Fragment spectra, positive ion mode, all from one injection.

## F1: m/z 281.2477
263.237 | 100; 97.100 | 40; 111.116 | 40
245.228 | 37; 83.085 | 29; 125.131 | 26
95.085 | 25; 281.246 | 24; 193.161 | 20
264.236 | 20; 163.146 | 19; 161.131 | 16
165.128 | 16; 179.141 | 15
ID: The ion is C18H33O2+. Class: Fatty Acyls. (p = 1.00). tR 454 s.
Assigned peaks: 281.246 = precursor; 263.237 = C18H31O+ loss of H2O; 245.228 = C18H29+ loss of 2 H2O; 165.128 = C11H17O+ loss of C7H16O; 125.131 = C9H17+ loss of C9H16O2; 111.116 = C8H15+ loss of C10H18O2; 97.100 = C7H13+ loss of C11H20O2; 95.085 = C7H11+ loss of C11H22O2; 83.085 = C6H11+ loss of C12H22O2

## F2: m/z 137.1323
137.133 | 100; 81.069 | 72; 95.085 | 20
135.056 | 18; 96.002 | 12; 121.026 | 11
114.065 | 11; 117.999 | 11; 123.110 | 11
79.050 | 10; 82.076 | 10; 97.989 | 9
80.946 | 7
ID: The ion is C10H17+. (p = 0.98). tR 294 s.
Assigned peaks: 137.133 = precursor; 95.085 = C7H11+ loss of C3H6; 81.069 = C6H9+ loss of C4H8

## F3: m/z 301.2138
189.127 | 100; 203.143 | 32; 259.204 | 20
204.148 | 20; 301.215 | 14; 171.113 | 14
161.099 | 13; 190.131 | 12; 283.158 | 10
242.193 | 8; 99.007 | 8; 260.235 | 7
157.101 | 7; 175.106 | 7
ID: The ion is C18H30NaO2+. Another ion of the same compound would help confirm this. (p = 0.98). tR 440 s.
Assigned peaks: 301.215 = precursor; 259.204 = C16H28NaO+ loss of C2H2O; 203.143 = C14H19O+ loss of C4H11NaO; 189.127 = C13H17O+ loss of C5H13NaO; 157.101 = C12H13+ loss of C6H17NaO2

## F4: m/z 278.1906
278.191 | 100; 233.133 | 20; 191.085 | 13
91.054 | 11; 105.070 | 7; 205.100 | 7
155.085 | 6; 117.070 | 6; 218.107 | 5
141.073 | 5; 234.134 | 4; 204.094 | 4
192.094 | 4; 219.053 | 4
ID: The ion is C20H24N+. Class: Dibenzocycloheptenes. (p = 1.00). tR 255 s.
Assigned peaks: 278.191 = precursor; 233.133 = C18H17+ loss of C2H7N; 205.100 = C16H13+ loss of C4H11N; 191.085 = C15H11+ loss of C5H13N; 155.085 = C12H11+ loss of C8H13N; 117.070 = C9H9+ loss of C11H15N; 105.070 = C8H9+ loss of C12H15N; 91.054 = C7H7+ loss of C13H17N

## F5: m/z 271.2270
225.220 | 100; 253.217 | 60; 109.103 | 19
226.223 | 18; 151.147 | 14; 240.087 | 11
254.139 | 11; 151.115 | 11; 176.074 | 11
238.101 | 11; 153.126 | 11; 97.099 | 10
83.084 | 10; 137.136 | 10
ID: The ion is C16H31O3+. (p = 0.95). tR 401 s.
Assigned peaks: 253.217 = C16H29O2+ loss of H2O; 225.220 = C15H29O+ loss of CH2O2; 153.126 = C10H17O+ loss of C6H14O2; 151.147 = C11H19+ loss of C5H12O3; 83.084 = C6H11+ loss of C10H20O3

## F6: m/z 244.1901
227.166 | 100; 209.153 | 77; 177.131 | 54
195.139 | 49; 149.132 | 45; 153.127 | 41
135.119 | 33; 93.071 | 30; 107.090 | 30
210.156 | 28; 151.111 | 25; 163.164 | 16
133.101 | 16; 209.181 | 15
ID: The ion is C13H26NO3+. (p = 0.90). tR 321 s.
Structure candidates for C13H22O3 [M+NH4]+, most likely first: Methyl dihydrojasmonate, CCCCCC1C(=O)CCC1CC(=O)OC 10%; none of these 90%
Assigned peaks: 227.166 = C13H23O3+ loss of NH3; 209.153 = C13H21O2+ loss of H2O + NH3; 195.139 = C12H19O2+ loss of CH7NO; 153.127 = C10H17O+ loss of C3H9NO2; 151.111 = C10H15O+ loss of C3H11NO2; 149.132 = C11H17+ loss of C2H9NO3; 133.101 = C10H13+ loss of C3H13NO3; 93.071 = C7H9+ loss of C6H17NO3

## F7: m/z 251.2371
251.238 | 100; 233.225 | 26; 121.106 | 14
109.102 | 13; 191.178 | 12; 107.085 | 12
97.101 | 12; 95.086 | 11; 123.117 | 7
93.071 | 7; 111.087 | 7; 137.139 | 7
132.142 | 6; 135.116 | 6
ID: The ion is C17H31O+. (p = 1.00). tR 464 s.
Assigned peaks: 251.238 = precursor; 233.225 = C17H29+ loss of H2O; 191.178 = C14H23+ loss of C3H8O; 135.116 = C10H15+ loss of C7H16O; 123.117 = C9H15+ loss of C8H16O; 109.102 = C8H13+ loss of C9H18O; 107.085 = C8H11+ loss of C9H20O; 97.101 = C7H13+ loss of C10H18O; 95.086 = C7H11+ loss of C10H20O; 93.071 = C7H9+ loss of C10H22O

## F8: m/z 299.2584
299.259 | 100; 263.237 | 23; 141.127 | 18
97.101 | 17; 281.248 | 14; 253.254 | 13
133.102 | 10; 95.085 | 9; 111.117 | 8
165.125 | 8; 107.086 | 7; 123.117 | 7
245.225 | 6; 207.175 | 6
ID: The ion is C18H35O3+. (p = 1.00). tR 416 s.
Assigned peaks: 299.259 = precursor; 281.248 = C18H33O2+ loss of H2O; 263.237 = C18H31O+ loss of 2 H2O; 253.254 = C17H33O+ loss of CH2O2; 245.225 = C18H29+ loss of 3 H2O; 141.127 = C9H17O+ loss of C9H18O2; 133.102 = C10H13+ loss of C8H22O3; 123.117 = C9H15+ loss of C9H20O3; 111.117 = C8H15+ loss of C10H20O3; 107.086 = C8H11+ loss of C10H24O3; 97.101 = C7H13+; 95.085 = C7H11+

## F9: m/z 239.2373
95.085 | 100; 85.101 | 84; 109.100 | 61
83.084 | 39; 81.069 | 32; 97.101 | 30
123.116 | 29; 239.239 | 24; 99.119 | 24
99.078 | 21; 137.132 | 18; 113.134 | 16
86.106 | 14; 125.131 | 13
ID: The ion is C16H31O+. Class: Fatty Acyls. (p = 1.00). tR 473 s.
Assigned peaks: 239.239 = precursor; 137.132 = C10H17+ loss of C6H14O; 125.131 = C9H17+ loss of C7H14O; 123.116 = C9H15+ loss of C7H16O; 97.101 = C7H13+ loss of C9H18O; 95.085 = C7H11+ loss of C9H20O; 85.101 = C6H13+ loss of C10H18O; 83.084 = C6H11+ loss of C10H20O; 81.069 = C6H9+ loss of C10H22O

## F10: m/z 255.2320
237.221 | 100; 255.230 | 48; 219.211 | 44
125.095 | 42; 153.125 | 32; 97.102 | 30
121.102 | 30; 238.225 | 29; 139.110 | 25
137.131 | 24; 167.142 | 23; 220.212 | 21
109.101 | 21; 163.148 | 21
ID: The ion is C16H31O2+. (p = 1.00). tR 442 s.
Assigned peaks: 255.230 = precursor; 237.221 = C16H29O+ loss of H2O; 219.211 = C16H27+ loss of 2 H2O; 167.142 = C11H19O+ loss of C5H12O; 139.110 = C9H15O+ loss of C7H16O; 125.095 = C8H13O+ loss of C8H18O; 121.102 = C9H13+ loss of C7H18O2; 109.101 = C8H13+ loss of C8H18O2; 97.102 = C7H13+ loss of C9H18O2

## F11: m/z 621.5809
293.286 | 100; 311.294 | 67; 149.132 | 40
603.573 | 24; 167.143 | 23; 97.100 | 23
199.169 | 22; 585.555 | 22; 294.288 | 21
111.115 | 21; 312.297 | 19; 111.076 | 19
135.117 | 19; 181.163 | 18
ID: Ion formula probably C40H77O4+. (p = 0.81). tR 515 s.
Assigned peaks: 603.573 = C40H75O3+ loss of H2O; 585.555 = C40H73O2+ loss of 2 H2O; 311.294 = C20H39O2+; 293.286 = C20H37O+; 199.169 = C12H23O2+; 167.143 = C11H19O+; 149.132 = C11H17+; 135.117 = C10H15+; 97.100 = C7H13+

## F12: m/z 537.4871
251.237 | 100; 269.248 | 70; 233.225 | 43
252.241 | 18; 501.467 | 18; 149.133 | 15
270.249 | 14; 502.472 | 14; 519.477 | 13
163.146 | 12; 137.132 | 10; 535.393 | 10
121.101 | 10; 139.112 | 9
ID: The ion is C34H65O4+. Class: Fatty Acyls. (p = 1.00). tR 464 s.
Assigned peaks: 519.477 = C34H63O3+ loss of H2O; 501.467 = C34H61O2+ loss of 2 H2O; 269.248 = C17H33O2+; 251.237 = C17H31O+; 233.225 = C17H29+; 149.133 = C11H17+; 139.112 = C9H15O+; 137.132 = C10H17+; 121.101 = C9H13+

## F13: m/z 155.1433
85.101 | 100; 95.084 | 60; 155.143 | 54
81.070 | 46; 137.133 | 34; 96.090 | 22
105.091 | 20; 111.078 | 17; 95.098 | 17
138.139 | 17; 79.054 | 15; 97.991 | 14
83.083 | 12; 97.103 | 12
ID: The ion is C10H19O+. (p = 1.00). tR 343 s.
Structure candidates for C10H20O2 [M+H-H2O]+, most likely first: Capric acid, CCCCCCCCCC(=O)O 18%; 3-hydroxydecan-4-one, CCCCCCC(=O)C(O)CC 4%; none of these 78%
Assigned peaks: 155.143 = precursor; 137.133 = C10H17+ loss of H2O; 95.084 = C7H11+ loss of C3H8O; 85.101 = C6H13+ loss of C4H6O; 81.070 = C6H9+ loss of C4H10O; 79.054 = C6H7+ loss of C4H12O

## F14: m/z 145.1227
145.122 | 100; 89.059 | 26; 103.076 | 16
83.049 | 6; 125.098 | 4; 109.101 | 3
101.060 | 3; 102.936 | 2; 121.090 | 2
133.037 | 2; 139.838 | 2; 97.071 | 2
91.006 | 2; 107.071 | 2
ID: C8H17O2+; most likely C8H16O2 as [M+H]+. No structure assigned. (p = 0.98). tR 286 s.
Structure candidates for C8H16O2 [M+H]+, most likely first: octanoate, CCCCCCCC(=O)O 31%; Methyl heptanoate, CCCCCCC(=O)OC 21%; Hexyl acetate, CCCCCCOC(C)=O 15%; none of these 33%
Assigned peaks: 145.122 = precursor; 109.101 = C8H13+ loss of 2 H2O; 103.076 = C5H11O2+ loss of C3H6; 101.060 = C5H9O2+ loss of C3H8; 83.049 = C5H7O+ loss of C3H10O

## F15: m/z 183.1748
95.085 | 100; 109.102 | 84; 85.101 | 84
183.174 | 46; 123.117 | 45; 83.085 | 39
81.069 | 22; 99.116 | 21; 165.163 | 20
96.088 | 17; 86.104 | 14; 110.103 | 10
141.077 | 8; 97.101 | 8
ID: The ion is C12H23O+. (p = 0.92). tR 392 s.
Assigned peaks: 183.174 = precursor; 165.163 = C12H21+ loss of H2O; 123.117 = C9H15+ loss of C3H8O; 109.102 = C8H13+ loss of C4H10O; 99.116 = C7H15+ loss of C5H8O; 97.101 = C7H13+ loss of C5H10O; 95.085 = C7H11+ loss of C5H12O; 85.101 = C6H13+ loss of C6H10O; 83.085 = C6H11+ loss of C6H12O; 81.069 = C6H9+ loss of C6H14O

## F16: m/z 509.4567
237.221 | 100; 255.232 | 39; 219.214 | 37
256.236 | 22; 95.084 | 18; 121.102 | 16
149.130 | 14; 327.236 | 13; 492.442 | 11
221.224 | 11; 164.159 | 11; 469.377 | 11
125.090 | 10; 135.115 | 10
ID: The ion is C32H61O4+. Class: Fatty Acyls. (p = 0.91). tR 447 s.
Assigned peaks: 255.232 = C16H31O2+; 237.221 = C16H29O+; 135.115 = C10H15+; 121.102 = C9H13+; 95.084 = C7H11+

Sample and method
Organism listed for the study: Homo sapiens
MS platform: maXis
Preparation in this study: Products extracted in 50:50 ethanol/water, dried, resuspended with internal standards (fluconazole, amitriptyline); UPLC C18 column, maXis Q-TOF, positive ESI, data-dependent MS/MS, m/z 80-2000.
Method: UPLC-Q-TOF maXis positive mode
Material: personal beauty product
Title: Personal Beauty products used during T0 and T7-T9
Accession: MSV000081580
